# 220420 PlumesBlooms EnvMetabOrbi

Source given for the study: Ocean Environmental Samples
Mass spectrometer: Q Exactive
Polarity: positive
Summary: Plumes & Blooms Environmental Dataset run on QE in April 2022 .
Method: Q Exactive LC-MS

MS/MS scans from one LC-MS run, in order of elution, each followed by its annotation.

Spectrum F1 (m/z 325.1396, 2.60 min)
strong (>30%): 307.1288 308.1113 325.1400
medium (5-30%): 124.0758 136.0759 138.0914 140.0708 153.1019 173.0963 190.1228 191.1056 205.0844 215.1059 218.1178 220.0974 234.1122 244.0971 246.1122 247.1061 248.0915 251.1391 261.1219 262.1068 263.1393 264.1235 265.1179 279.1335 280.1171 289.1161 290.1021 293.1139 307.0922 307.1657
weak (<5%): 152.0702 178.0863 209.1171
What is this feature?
The ion is C15H21N2O6+.
Peak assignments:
- m/z 325.1400 precursor
- m/z 307.1288 C15H19N2O5+ loss of H2O
- m/z 293.1139 C14H17N2O5+ loss of CH4O
- m/z 290.1021 C15H16NO5+ loss of H2O + NH3
- m/z 279.1335 C14H19N2O4+ loss of CH2O2
- m/z 265.1179 C13H17N2O4+ loss of C2H4O2
- m/z 264.1235 C14H18NO4+ loss of CH3NO2
- m/z 263.1393 C14H19N2O3+ loss of CH2O3
- m/z 262.1068 C14H16NO4+ loss of CH5NO2
- m/z 251.1391 C13H19N2O3+ loss of C2H2O3
- m/z 248.0915 C13H14NO4+ loss of C2H7NO2
- m/z 246.1122 C14H16NO3+ loss of CH5NO3
- m/z 244.0971 C14H14NO3+ loss of CH7NO3
- m/z 234.1122 C13H16NO3+ loss of C2H5NO3
- m/z 220.0974 C12H14NO3+
- m/z 218.1178 C13H16NO2+
- m/z 215.1059 C14H15O2+
- m/z 209.1171 C12H17O3+
- m/z 190.1228 C12H16NO+
- m/z 178.0863 C10H12NO2+
- m/z 173.0963 C12H13O+
- m/z 153.1019 C8H13N2O+
- m/z 152.0702 C8H10NO2+
- m/z 140.0708 C7H10NO2+
- m/z 138.0914 C8H12NO+
- m/z 136.0759 C8H10NO+
- m/z 124.0758 C7H10NO+

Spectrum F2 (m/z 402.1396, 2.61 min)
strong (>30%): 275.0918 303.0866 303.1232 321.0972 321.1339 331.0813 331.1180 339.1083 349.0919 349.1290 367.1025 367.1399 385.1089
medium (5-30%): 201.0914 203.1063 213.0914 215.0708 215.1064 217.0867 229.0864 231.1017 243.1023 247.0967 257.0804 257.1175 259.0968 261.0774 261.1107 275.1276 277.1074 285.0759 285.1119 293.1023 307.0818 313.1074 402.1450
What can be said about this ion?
Likely formula C17H20O10 ([M+NH4]+, ion C17H24NO10+).
Peak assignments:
- m/z 367.1025 C17H19O9+ loss of H2O + NH3
- m/z 349.0919 C17H17O8+ loss of 2 H2O + NH3
- m/z 339.1083 C16H19O8+ loss of CH5NO2
- m/z 331.0813 C17H15O7+ loss of H9NO3
- m/z 321.0972 C16H17O7+ loss of CH7NO3
- m/z 307.0818 C15H15O7+ loss of C2H9NO3
- m/z 303.0866 C16H15O6+ loss of CH9NO4
- m/z 293.1023 C15H17O6+
- m/z 285.0759 C16H13O5+
- m/z 277.1074 C15H17O5+
- m/z 275.1276 C16H19O4+
- m/z 275.0918 C15H15O5+
- m/z 259.0968 C15H15O4+
- m/z 257.1175 C16H17O3+
- m/z 257.0804 C15H13O4+
- m/z 247.0967 C14H15O4+
- m/z 243.1023 C15H15O3+
- m/z 231.1017 C14H15O3+
- m/z 229.0864 C14H13O3+
- m/z 217.0867 C13H13O3+
- m/z 215.1064 C14H15O2+
- m/z 215.0708 C13H11O3+
- m/z 213.0914 C14H13O2+
- m/z 203.1063 C13H15O2+
- m/z 201.0914 C13H13O2+

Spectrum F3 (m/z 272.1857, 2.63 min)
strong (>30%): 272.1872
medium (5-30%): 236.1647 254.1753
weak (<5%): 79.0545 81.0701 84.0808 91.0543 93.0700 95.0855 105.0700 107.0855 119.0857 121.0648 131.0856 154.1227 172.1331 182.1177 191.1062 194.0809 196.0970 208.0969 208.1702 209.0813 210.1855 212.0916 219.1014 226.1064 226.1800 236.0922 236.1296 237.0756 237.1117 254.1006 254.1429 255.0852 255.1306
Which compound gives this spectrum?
The ion is C14H26NO4+.
Peak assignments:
- m/z 272.1872 precursor
- m/z 254.1753 C14H24NO3+ loss of H2O
- m/z 236.1647 C14H22NO2+ loss of 2 H2O
- m/z 226.1800 C13H24NO2+ loss of CH2O2
- m/z 210.1855 C13H24NO+ loss of CH2O3
- m/z 208.1702 C13H22NO+ loss of CH2O2 + H2O
- m/z 191.1062 C12H15O2+ loss of C2H11NO2
- m/z 182.1177 C10H16NO2+ loss of C4H10O2
- m/z 172.1331 C9H18NO2+
- m/z 154.1227 C9H16NO+
- m/z 131.0856 C10H11+
- m/z 121.0648 C8H9O+
- m/z 119.0857 C9H11+
- m/z 107.0855 C8H11+
- m/z 105.0700 C8H9+
- m/z 95.0855 C7H11+
- m/z 93.0700 C7H9+
- m/z 91.0543 C7H7+
- m/z 84.0808 C5H10N+
- m/z 81.0701 C6H9+
- m/z 79.0545 C6H7+

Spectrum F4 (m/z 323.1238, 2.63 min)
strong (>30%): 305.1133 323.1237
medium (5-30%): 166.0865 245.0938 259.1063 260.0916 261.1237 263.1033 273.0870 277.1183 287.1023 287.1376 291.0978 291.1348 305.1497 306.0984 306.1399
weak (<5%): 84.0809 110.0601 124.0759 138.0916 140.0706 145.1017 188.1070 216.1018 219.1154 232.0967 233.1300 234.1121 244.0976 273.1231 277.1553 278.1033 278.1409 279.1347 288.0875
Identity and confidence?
The ion is C15H19N2O6+.
Peak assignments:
- m/z 323.1237 precursor
- m/z 306.0984 C15H16NO6+ loss of NH3
- m/z 305.1133 C15H17N2O5+ loss of H2O
- m/z 291.0978 C14H15N2O5+ loss of CH4O
- m/z 288.0875 C15H14NO5+ loss of H2O + NH3
- m/z 287.1023 C15H15N2O4+ loss of 2 H2O
- m/z 279.1347 C14H19N2O4+ loss of CO2
- m/z 278.1033 C14H16NO5+ loss of CH3NO
- m/z 277.1183 C14H17N2O4+ loss of CH2O2
- m/z 273.0870 C14H13N2O4+ loss of CH6O2
- m/z 263.1033 C13H15N2O4+ loss of C2H4O2
- m/z 261.1237 C14H17N2O3+ loss of CH2O3
- m/z 260.0916 C14H14NO4+ loss of CH5NO2
- m/z 244.0976 C14H14NO3+ loss of CH5NO3
- m/z 234.1121 C13H16NO3+ loss of C2H3NO3
- m/z 232.0967 C13H14NO3+ loss of C2H5NO3
- m/z 216.1018 C13H14NO2+
- m/z 188.1070 C12H14NO+
- m/z 166.0865 C9H12NO2+
- m/z 145.1017 C11H13+
- m/z 140.0706 C7H10NO2+
- m/z 138.0916 C8H12NO+
- m/z 124.0759 C7H10NO+
- m/z 110.0601 C6H8NO+
- m/z 84.0809 C5H10N+

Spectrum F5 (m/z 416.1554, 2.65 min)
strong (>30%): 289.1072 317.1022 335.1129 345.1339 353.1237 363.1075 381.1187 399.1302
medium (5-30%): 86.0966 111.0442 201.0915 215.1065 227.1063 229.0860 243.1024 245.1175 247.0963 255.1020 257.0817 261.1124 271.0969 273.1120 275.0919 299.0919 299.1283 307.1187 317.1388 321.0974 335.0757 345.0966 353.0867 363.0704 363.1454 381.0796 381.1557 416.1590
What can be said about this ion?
The ion is C18H26NO10+.
Peak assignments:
- m/z 416.1590 precursor
- m/z 381.1187 C18H21O9+ loss of H2O + NH3
- m/z 363.1075 C18H19O8+ loss of 2 H2O + NH3
- m/z 353.1237 C17H21O8+ loss of CH5NO2
- m/z 353.0867 C16H17O9+ loss of C2H9NO
- m/z 345.0966 C18H17O7+ loss of H9NO3
- m/z 335.1129 C17H19O7+ loss of CH7NO3
- m/z 335.0757 C16H15O8+ loss of C2H11NO2
- m/z 321.0974 C16H17O7+ loss of C2H9NO3
- m/z 317.1022 C17H17O6+ loss of CH9NO4
- m/z 307.1187 C16H19O6+
- m/z 299.0919 C17H15O5+
- m/z 289.1072 C16H17O5+
- m/z 275.0919 C15H15O5+
- m/z 273.1120 C16H17O4+
- m/z 271.0969 C16H15O4+
- m/z 261.1124 C15H17O4+
- m/z 257.0817 C15H13O4+
- m/z 255.1020 C16H15O3+
- m/z 247.0963 C14H15O4+
- m/z 245.1175 C15H17O3+
- m/z 243.1024 C15H15O3+
- m/z 227.1063 C15H15O2+
- m/z 215.1065 C14H15O2+
- m/z 201.0915 C13H13O2+
- m/z 111.0442 C6H7O2+
